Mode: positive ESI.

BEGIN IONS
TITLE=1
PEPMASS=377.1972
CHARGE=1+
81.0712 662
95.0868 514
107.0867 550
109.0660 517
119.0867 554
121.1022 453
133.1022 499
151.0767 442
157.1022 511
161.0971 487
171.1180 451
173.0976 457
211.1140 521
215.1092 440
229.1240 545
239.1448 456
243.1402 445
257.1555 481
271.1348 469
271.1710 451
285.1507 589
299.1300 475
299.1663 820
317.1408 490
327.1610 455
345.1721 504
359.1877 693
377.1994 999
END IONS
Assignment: Composition C21H29O6+; not identified further. RT = 525 s.
Annotated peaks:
- 81.0712: C6H9+
- 95.0868: C7H11+
- 107.0867: C8H11+
- 109.0660: C7H9O+
- 119.0867: C9H11+
- 151.0767: C9H11O2+
- 157.1022: C12H13+
- 161.0971: C11H13O+
- 171.1180: C13H15+
- 173.0976: C12H13O+
- 211.1140: C15H15O+
- 215.1092: C14H15O2+
- 229.1240: C15H17O2+
- 239.1448: C17H19O+
- 243.1402: C16H19O2+
- 257.1555: C17H21O2+
- 271.1348: C17H19O3+
- 271.1710: C18H23O2+
- 285.1507: C18H21O3+
- 299.1300: C18H19O4+
- 299.1663: C19H23O3+
- 317.1408: C18H21O5+
- 327.1610: C20H23O4+
- 345.1721: C20H25O5+
- 359.1877: C21H27O5+
- 377.1994: C21H29O6+ precursor

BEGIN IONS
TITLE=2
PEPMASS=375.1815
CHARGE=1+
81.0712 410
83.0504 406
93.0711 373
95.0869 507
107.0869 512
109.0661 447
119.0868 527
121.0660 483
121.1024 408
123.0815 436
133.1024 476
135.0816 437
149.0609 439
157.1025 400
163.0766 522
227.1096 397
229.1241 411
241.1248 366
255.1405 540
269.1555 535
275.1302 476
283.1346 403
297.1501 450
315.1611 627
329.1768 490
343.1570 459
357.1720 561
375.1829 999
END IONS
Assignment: Composition C21H27O6+; not identified further. RT = 528 s.
Annotated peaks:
- 81.0712: C6H9+
- 83.0504: C5H7O+
- 93.0711: C7H9+
- 95.0869: C7H11+
- 107.0869: C8H11+
- 109.0661: C7H9O+
- 119.0868: C9H11+
- 121.0660: C8H9O+
- 149.0609: C9H9O2+
- 157.1025: C12H13+
- 163.0766: C10H11O2+
- 227.1096: C15H15O2+
- 229.1241: C15H17O2+
- 241.1248: C16H17O2+
- 255.1405: C17H19O2+
- 269.1555: C18H21O2+
- 275.1302: C16H19O4+
- 283.1346: C18H19O3+
- 297.1501: C19H21O3+
- 315.1611: C19H23O4+
- 329.1768: C20H25O4+
- 343.1570: C20H23O5+
- 357.1720: C21H25O5+
- 375.1829: C21H27O6+ precursor

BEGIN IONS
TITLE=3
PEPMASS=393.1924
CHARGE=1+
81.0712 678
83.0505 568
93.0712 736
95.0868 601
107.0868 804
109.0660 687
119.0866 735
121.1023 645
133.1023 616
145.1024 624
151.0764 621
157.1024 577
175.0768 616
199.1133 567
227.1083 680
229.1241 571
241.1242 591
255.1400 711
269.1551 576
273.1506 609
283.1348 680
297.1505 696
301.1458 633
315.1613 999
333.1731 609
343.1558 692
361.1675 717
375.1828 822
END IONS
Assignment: Ion C21H29O7+, likely [M+H]+ of C21H28O7; structure open. RT = 528 s.
Annotated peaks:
- 81.0712: C6H9+
- 83.0505: C5H7O+
- 93.0712: C7H9+
- 95.0868: C7H11+
- 107.0868: C8H11+
- 109.0660: C7H9O+
- 119.0866: C9H11+
- 151.0764: C9H11O2+
- 157.1024: C12H13+
- 175.0768: C11H11O2+
- 199.1133: C14H15O+
- 227.1083: C15H15O2+
- 229.1241: C15H17O2+
- 241.1242: C16H17O2+
- 255.1400: C17H19O2+
- 269.1551: C18H21O2+
- 273.1506: C17H21O3+
- 283.1348: C18H19O3+
- 297.1505: C19H21O3+
- 301.1458: C18H21O4+
- 315.1613: C19H23O4+
- 333.1731: C19H25O5+
- 343.1558: C20H23O5+
- 361.1675: C20H25O6+
- 375.1828: C21H27O6+

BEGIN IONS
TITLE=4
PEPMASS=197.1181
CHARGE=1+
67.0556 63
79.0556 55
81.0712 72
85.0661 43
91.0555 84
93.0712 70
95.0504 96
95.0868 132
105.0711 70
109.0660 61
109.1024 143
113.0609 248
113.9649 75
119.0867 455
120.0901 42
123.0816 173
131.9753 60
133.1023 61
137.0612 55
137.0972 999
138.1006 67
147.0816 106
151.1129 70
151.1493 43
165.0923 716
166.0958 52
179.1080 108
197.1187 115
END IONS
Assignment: Composition C11H17O3+; not identified further. RT = 529 s.
Annotated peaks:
- 67.0556: C5H7+
- 79.0556: C6H7+
- 81.0712: C6H9+
- 85.0661: C5H9O+
- 91.0555: C7H7+
- 93.0712: C7H9+
- 95.0504: C6H7O+
- 95.0868: C7H11+
- 105.0711: C8H9+
- 109.0660: C7H9O+
- 109.1024: C8H13+
- 113.0609: C6H9O2+
- 119.0867: C9H11+
- 137.0612: C8H9O2+
- 137.0972: C9H13O+
- 147.0816: C10H11O+
- 151.1129: C10H15O+
- 165.0923: C10H13O2+
- 179.1080: C11H15O2+
- 197.1187: C11H17O3+ precursor

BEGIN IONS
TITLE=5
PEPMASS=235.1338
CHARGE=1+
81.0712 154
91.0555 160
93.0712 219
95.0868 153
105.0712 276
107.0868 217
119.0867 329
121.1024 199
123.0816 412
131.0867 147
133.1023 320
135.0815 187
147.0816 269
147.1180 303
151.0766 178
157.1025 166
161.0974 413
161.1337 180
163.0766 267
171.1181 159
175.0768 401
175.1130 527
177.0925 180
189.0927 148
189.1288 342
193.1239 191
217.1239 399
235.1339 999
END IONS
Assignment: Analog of Eremofortin B (C=C(C)C1CC2(C)C(=CC1=O)C1OC1C(O)C2C); mass difference -14.0157, -CH2. (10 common, 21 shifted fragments) Likely C14H18O3, observed as [M+H]+. The link is tentative. RT = 529 s.
Annotated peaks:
- 81.0712: C6H9+
- 91.0555: C7H7+
- 93.0712: C7H9+
- 95.0868: C7H11+
- 105.0712: C8H9+
- 107.0868: C8H11+
- 119.0867: C9H11+
- 131.0867: C10H11+
- 147.0816: C10H11O+
- 147.1180: C11H15+
- 151.0766: C9H11O2+
- 157.1025: C12H13+
- 161.0974: C11H13O+
- 161.1337: C12H17+
- 163.0766: C10H11O2+
- 171.1181: C13H15+
- 175.0768: C11H11O2+
- 175.1130: C12H15O+
- 177.0925: C11H13O2+
- 189.0927: C12H13O2+
- 189.1288: C13H17O+
- 217.1239: C14H17O2+
- 235.1339: C14H19O3+ precursor

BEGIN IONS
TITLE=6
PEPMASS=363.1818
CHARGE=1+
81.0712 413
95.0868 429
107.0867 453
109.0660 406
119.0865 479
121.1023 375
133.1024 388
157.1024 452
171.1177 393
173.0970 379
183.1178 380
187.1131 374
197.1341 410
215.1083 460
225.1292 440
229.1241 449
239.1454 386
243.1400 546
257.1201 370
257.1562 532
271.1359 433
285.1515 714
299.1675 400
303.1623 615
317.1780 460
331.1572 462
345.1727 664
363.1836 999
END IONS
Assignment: Ion C20H27O6+, likely [M+H]+ of C20H26O6; structure open. RT = 531 s.
Annotated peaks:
- 81.0712: C6H9+
- 95.0868: C7H11+
- 107.0867: C8H11+
- 109.0660: C7H9O+
- 119.0865: C9H11+
- 157.1024: C12H13+
- 171.1177: C13H15+
- 173.0970: C12H13O+
- 183.1178: C14H15+
- 187.1131: C13H15O+
- 197.1341: C15H17+
- 215.1083: C14H15O2+
- 225.1292: C16H17O+
- 229.1241: C15H17O2+
- 239.1454: C17H19O+
- 243.1400: C16H19O2+
- 257.1201: C16H17O3+
- 257.1562: C17H21O2+
- 271.1359: C17H19O3+
- 285.1515: C18H21O3+
- 299.1675: C19H23O3+
- 303.1623: C18H23O4+
- 317.1780: C19H25O4+
- 331.1572: C19H23O5+
- 345.1727: C20H25O5+
- 363.1836: C20H27O6+ precursor

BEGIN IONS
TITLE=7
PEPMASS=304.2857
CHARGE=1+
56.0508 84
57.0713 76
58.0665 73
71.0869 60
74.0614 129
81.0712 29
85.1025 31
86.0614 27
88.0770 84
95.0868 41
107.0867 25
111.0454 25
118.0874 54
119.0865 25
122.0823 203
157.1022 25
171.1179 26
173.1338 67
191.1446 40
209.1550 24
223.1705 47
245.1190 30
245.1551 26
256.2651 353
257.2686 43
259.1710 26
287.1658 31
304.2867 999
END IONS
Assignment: Composition C17H38NO3+; not identified further. RT = 532 s.
Annotated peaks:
- 56.0508: C3H6N+
- 57.0713: C4H9+
- 58.0665: C3H8N+
- 71.0869: C5H11+
- 74.0614: C3H8NO+
- 81.0712: C6H9+
- 85.1025: C6H13+
- 86.0614: C4H8NO+
- 88.0770: C4H10NO+
- 95.0868: C7H11+
- 107.0867: C8H11+
- 118.0874: C5H12NO2+
- 119.0865: C9H11+
- 122.0823: C4H12NO3+
- 256.2651: C16H34NO+
- 304.2867: C17H38NO3+ precursor

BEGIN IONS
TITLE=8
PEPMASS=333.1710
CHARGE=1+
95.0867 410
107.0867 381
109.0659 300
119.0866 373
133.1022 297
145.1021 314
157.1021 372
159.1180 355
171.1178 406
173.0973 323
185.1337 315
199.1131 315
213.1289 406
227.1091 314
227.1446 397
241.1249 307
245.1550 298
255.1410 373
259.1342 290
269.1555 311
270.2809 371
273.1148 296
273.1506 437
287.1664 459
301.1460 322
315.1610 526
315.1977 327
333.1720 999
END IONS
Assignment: Composition C19H25O5+; not identified further. RT = 533 s.
Annotated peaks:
- 95.0867: C7H11+
- 107.0867: C8H11+
- 109.0659: C7H9O+
- 119.0866: C9H11+
- 157.1021: C12H13+
- 159.1180: C12H15+
- 171.1178: C13H15+
- 173.0973: C12H13O+
- 185.1337: C14H17+
- 199.1131: C14H15O+
- 213.1289: C15H17O+
- 227.1091: C15H15O2+
- 227.1446: C16H19O+
- 241.1249: C16H17O2+
- 245.1550: C16H21O2+
- 255.1410: C17H19O2+
- 259.1342: C16H19O3+
- 269.1555: C18H21O2+
- 273.1148: C16H17O4+
- 273.1506: C17H21O3+
- 287.1664: C18H23O3+
- 301.1460: C18H21O4+
- 315.1610: C19H23O4+
- 333.1720: C19H25O5+ precursor

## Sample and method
Listed for the study as a whole: Synechococcus, environmental samples
Mass spectrometer: Q Exactive
Sample: material: marine DOM; method: Pos mode, MS2
Dataset: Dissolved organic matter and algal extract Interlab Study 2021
